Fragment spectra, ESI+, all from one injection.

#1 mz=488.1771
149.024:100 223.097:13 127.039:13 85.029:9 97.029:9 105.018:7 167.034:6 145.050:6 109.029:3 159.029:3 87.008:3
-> C21H30NO12+; most likely C21H26O12 as [M+NH4]+. No structure assigned. Likely class: Carboxylic acids and derivatives. Estimated probability 0.98. Retention time: 3.4 min.
Peak assignments: 85.029 = C4H5O2+ | 97.029 = C5H5O2+ | 105.018 = C3H5O4+ | 127.039 = C6H7O3+ | 145.050 = C6H9O4+ | 149.024 = C8H5O3+ | 167.034 = C8H7O4+ | 223.097 = C12H15O4+
Possible structures for C21H26O12 [M+NH4]+ (probability): 0.17 CCCCOC(=O)c1ccccc1C(=O)OC1OC(COC(=O)CC(=O)O)C(O)C(O)C1O (in silico) | 0.83 something else

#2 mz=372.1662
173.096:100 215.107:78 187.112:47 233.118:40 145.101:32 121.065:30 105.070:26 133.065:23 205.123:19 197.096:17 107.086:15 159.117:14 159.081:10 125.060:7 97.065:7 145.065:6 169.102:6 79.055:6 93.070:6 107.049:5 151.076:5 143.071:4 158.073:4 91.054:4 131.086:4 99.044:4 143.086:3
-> C17H26NO8+; most likely C17H22O8 as [M+NH4]+. No structure assigned. Estimated probability 0.97. Retention time: 3.4 min.
Peak assignments: 79.055 = C6H7+ | 91.054 = C7H7+ | 93.070 = C7H9+ | 97.065 = C6H9O+ | 105.070 = C8H9+ | 107.049 = C7H7O+ | 107.086 = C8H11+ | 121.065 = C8H9O+ | 125.060 = C7H9O2+ | 131.086 = C10H11+ | 133.065 = C9H9O+ | 143.071 = C7H11O3+ | 145.065 = C10H9O+ | 145.101 = C11H13+ | 151.076 = C9H11O2+ | 159.081 = C11H11O+ | 159.117 = C12H15+ | 169.102 = C13H13+ | 173.096 = C12H13O+ | 187.112 = C13H15O+ | 197.096 = C14H13O+ | 205.123 = C13H17O2+ | 215.107 = C14H15O2+ | 233.118 = C14H17O3+

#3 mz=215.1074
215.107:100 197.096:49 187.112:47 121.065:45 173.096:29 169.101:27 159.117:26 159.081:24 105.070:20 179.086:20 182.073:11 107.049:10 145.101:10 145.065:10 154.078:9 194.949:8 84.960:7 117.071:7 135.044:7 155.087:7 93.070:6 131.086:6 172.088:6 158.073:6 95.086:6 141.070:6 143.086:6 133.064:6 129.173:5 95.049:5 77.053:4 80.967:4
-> The ion is C14H15O2+. Estimated probability 1.00. Retention time: 3.4 min.
Peak assignments: 93.070 = C7H9+ | 95.049 = C6H7O+ | 95.086 = C7H11+ | 105.070 = C8H9+ | 107.049 = C7H7O+ | 117.071 = C9H9+ | 121.065 = C8H9O+ | 131.086 = C10H11+ | 133.064 = C9H9O+ | 135.044 = C8H7O2+ | 141.070 = C11H9+ | 143.086 = C11H11+ | 145.065 = C10H9O+ | 145.101 = C11H13+ | 154.078 = C12H10+• | 155.087 = C12H11+ | 158.073 = C11H10O+• | 159.081 = C11H11O+ | 159.117 = C12H15+ | 169.101 = C13H13+ | 172.088 = C12H12O+• | 173.096 = C12H13O+ | 179.086 = C14H11+ | 182.073 = C13H10O+• | 187.112 = C13H15O+ | 197.096 = C14H13O+ | 215.107 = C14H15O2+ (precursor)

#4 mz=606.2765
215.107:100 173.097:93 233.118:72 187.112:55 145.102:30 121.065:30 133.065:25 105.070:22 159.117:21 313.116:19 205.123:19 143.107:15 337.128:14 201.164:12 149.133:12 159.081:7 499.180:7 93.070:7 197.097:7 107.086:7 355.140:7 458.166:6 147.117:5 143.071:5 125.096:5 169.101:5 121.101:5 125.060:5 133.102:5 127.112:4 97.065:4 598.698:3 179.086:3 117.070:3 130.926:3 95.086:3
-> Best formula C27H40O14 as [M+NH4]+; not identified further. Retention time: 3.3 min.
Peak assignments: 93.070 = C7H9+ | 97.065 = C6H9O+ | 105.070 = C8H9+ | 107.086 = C8H11+ | 121.065 = C8H9O+ | 121.101 = C9H13+ | 125.060 = C7H9O2+ | 125.096 = C8H13O+ | 127.112 = C8H15O+ | 133.065 = C9H9O+ | 133.102 = C10H13+ | 143.071 = C7H11O3+ | 143.107 = C8H15O2+ | 145.102 = C11H13+ | 147.117 = C11H15+ | 149.133 = C11H17+ | 159.081 = C11H11O+ | 159.117 = C12H15+ | 169.101 = C13H13+ | 173.097 = C12H13O+ | 187.112 = C13H15O+ | 197.097 = C14H13O+ | 201.164 = C15H21+ | 205.123 = C13H17O2+ | 215.107 = C14H15O2+ | 233.118 = C14H17O3+ | 313.116 = C14H19NO7+• | 337.128 = C17H21O7+ | 355.140 = C17H23O8+ | 458.166 = C20H28NO11+

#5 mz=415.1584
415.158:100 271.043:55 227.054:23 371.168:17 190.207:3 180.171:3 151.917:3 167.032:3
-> C17H28NaO10+; most likely C17H28O10 as [M+Na]+. No structure assigned. Estimated probability 0.94. Retention time: 3.4 min.
Peak assignments: 167.032 = C6H8NaO4+ | 227.054 = C8H12NaO6+ | 271.043 = C9H12NaO8+ | 371.168 = C16H28NaO8+ | 415.158 = C17H28NaO10+ (precursor)
Possible structures for C17H28O10 [M+Na]+ (probability): 0.19 CCCCCCCC(=O)OC1OC(COC(=O)CC(=O)O)C(O)C(O)C1O (in silico) | 0.81 something else

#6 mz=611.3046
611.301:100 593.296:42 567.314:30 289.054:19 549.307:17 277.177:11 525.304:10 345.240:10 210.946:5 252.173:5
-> C29H48NaO12+; most likely C29H48O12 as [M+Na]+. No structure assigned. Likely class: Prenol lipids. Estimated probability 0.96. Retention time: 3.4 min.
Peak assignments: 252.173 = C15H24O3+• | 277.177 = C15H26NaO3+ | 289.054 = C9H14NaO9+ | 345.240 = C20H34NaO3+ | 525.304 = C26H46NaO9+ | 549.307 = C28H46NaO9+ | 567.314 = C28H48NaO10+ | 593.296 = C29H46NaO11+ | 611.301 = C29H48NaO12+ (precursor)

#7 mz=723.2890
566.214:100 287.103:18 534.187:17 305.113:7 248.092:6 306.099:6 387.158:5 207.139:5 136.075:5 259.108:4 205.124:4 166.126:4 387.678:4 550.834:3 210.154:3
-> Not annotated. Retention time: 3.4 min.

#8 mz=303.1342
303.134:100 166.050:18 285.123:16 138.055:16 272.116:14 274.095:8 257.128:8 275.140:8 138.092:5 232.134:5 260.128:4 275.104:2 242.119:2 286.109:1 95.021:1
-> C16H19N2O4+; most likely C16H18N2O4 as [M+H]+. No structure assigned. Estimated probability 0.86. Retention time: 3.2 min.
Peak assignments: 138.055 = C7H8NO2+ | 138.092 = C8H12NO+ | 166.050 = C8H8NO3+ | 232.134 = C14H18NO2+ | 257.128 = C15H17N2O2+ | 260.128 = C15H18NO3+ | 272.116 = C15H16N2O3+• | 274.095 = C14H14N2O4+• | 275.104 = C14H15N2O4+ | 275.140 = C15H19N2O3+ | 285.123 = C16H17N2O3+ | 286.109 = C16H16NO4+ | 303.134 = C16H19N2O4+ (precursor)

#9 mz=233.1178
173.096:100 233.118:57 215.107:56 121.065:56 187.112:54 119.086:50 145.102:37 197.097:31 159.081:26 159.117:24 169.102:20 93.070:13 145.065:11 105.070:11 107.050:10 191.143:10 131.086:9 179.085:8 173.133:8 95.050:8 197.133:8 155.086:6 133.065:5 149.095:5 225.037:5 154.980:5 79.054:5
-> The ion is C14H17O3+. Estimated probability 1.00. May be an in-source fragment of scan 4. Retention time: 3.4 min.
Peak assignments: 79.054 = C6H7+ | 93.070 = C7H9+ | 95.050 = C6H7O+ | 105.070 = C8H9+ | 107.050 = C7H7O+ | 119.086 = C9H11+ | 121.065 = C8H9O+ | 131.086 = C10H11+ | 133.065 = C9H9O+ | 145.065 = C10H9O+ | 145.102 = C11H13+ | 155.086 = C12H11+ | 159.081 = C11H11O+ | 159.117 = C12H15+ | 169.102 = C13H13+ | 173.096 = C12H13O+ | 179.085 = C14H11+ | 187.112 = C13H15O+ | 197.097 = C14H13O+ | 215.107 = C14H15O2+ | 233.118 = C14H17O3+ (precursor)

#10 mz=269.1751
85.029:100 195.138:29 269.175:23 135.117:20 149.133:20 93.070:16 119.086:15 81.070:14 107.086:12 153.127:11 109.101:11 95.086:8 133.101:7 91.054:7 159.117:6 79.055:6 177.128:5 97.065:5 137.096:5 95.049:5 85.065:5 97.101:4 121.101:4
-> The ion is C15H25O4+. Estimated probability 0.99. Retention time: 3.5 min.
Peak assignments: 79.055 = C6H7+ | 81.070 = C6H9+ | 85.029 = C4H5O2+ | 85.065 = C5H9O+ | 91.054 = C7H7+ | 93.070 = C7H9+ | 95.049 = C6H7O+ | 95.086 = C7H11+ | 97.065 = C6H9O+ | 97.101 = C7H13+ | 107.086 = C8H11+ | 109.101 = C8H13+ | 119.086 = C9H11+ | 121.101 = C9H13+ | 133.101 = C10H13+ | 135.117 = C10H15+ | 137.096 = C9H13O+ | 149.133 = C11H17+ | 153.127 = C10H17O+ | 159.117 = C12H15+ | 177.128 = C12H17O+ | 195.138 = C12H19O2+ | 269.175 = C15H25O4+ (precursor)

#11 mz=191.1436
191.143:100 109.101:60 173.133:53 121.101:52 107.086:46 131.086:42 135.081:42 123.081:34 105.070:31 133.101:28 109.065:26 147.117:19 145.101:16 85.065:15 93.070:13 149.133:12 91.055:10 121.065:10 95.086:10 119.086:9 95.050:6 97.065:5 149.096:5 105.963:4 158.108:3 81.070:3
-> The ion is C13H19O+. Estimated probability 1.00. Retention time: 3.2 min.
Peak assignments: 81.070 = C6H9+ | 85.065 = C5H9O+ | 91.055 = C7H7+ | 93.070 = C7H9+ | 95.050 = C6H7O+ | 95.086 = C7H11+ | 97.065 = C6H9O+ | 105.070 = C8H9+ | 107.086 = C8H11+ | 109.065 = C7H9O+ | 109.101 = C8H13+ | 119.086 = C9H11+ | 121.065 = C8H9O+ | 121.101 = C9H13+ | 123.081 = C8H11O+ | 131.086 = C10H11+ | 133.101 = C10H13+ | 135.081 = C9H11O+ | 145.101 = C11H13+ | 147.117 = C11H15+ | 149.096 = C10H13O+ | 149.133 = C11H17+ | 173.133 = C13H17+ | 191.143 = C13H19O+ (precursor)
Possible structures for C13H18O [M+H]+ (probability): 0.25 4-(2,6,6-trimethylcyclohex-2-en-1-ylidene)but-3-en-2-one, CC(=O)C=C=C1C(C)=CCCC1(C)C | 0.07 4-(6,6-dimethyl-2-bicyclo[3.1.1]hept-2-enyl)but-3-en-2-one, CC(=O)C=CC1=CCC2CC1C2(C)C | 0.04 6,10-dimethylundeca-3,5,7,9-tetraen-2-one, CC(=O)C=CC=C(C)C=CC=C(C)C | 0.04 CC(=O)C=CC1=C(C)CC2C1C2(C)C | 0.60 something else

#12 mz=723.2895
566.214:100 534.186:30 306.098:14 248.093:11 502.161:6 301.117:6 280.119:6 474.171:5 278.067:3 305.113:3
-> Not annotated. Retention time: 3.3 min.

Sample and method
Source: Cucumis melo (melon)
Instrument: Q Exactive
Time: 5 days
Material: leaves
Treatment: Bacillus subtilis triple mutant alone
Data set: bacterized leaves
MassIVE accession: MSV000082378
